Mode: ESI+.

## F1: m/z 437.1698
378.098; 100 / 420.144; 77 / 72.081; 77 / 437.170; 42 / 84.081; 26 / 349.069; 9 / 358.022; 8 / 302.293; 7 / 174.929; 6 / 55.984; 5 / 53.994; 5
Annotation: Ion formula probably C24H25N2O6+. Eluted at 3.5 min.
Peak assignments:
437.170 C24H25N2O6+ (precursor)
420.144 C24H22NO6+ (loss of NH3)
378.098 C21H16NO6+ (loss of C3H9N)
349.069 C20H13O6+ (loss of C4H12N2)
84.081 C5H10N+
72.081 C4H10N+

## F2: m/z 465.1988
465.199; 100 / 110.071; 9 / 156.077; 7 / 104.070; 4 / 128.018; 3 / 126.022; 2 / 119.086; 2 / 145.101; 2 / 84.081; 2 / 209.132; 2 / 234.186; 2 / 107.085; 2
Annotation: Ion C24H30N2NaO6+, likely [M+Na]+ of C24H30N2O6; structure open. Class: Cinnamic acids and derivatives. Another ion of the same compound would help confirm this. Eluted at 3.6 min.
Peak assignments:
465.199 C24H30N2NaO6+ (precursor)
209.132 C16H17+
145.101 C11H13+
119.086 C9H11+
107.085 C8H11+
104.070 C4H10NO2+
84.081 C5H10N+

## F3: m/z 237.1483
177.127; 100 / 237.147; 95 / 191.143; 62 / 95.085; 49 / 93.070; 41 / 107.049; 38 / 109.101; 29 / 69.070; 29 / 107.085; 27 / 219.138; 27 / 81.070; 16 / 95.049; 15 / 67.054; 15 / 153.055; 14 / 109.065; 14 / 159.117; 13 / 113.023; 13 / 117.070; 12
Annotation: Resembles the [M+H-H2O]+ spectrum of 5-(6-Methyl-6-hydroxyheptyl)furan-2(5H)-one (CC(C)(O)CCCCCC1C=CC(=O)O1, m/z 195.1380); the precursor differs by +C2H2O. (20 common, 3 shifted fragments) Ion formula C14H21O3+. The formula is firmer than the structure. Eluted at 3.5 min.
Peak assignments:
237.147 C14H21O3+ (precursor)
219.138 C14H19O2+ (loss of H2O)
191.143 C13H19O+ (loss of CH2O2)
177.127 C12H17O+ (loss of C2H4O2)
159.117 C12H15+ (loss of C2H6O3)
153.055 C8H9O3+ (loss of C6H12)
117.070 C9H9+
109.101 C8H13+
109.065 C7H9O+
107.085 C8H11+
107.049 C7H7O+
95.085 C7H11+
95.049 C6H7O+
93.070 C7H9+
81.070 C6H9+
69.070 C5H9+
67.054 C5H7+

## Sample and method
Source: Mus musculus
Mass spectrometer: Q Exactive
Strain: C57BL/6N
Latitude and longitude as deposited: 42.06 N, 87.67 W
Sleep: sleep deprivation
Method: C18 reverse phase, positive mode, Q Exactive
Time: post stress
Treatment: MV
Material: stool
Extract: methanol-water (1:1)
Title: ONR Primary - Stool
Keywords: sleep, GNPS, ONR, Stool, Metabolomics
Repository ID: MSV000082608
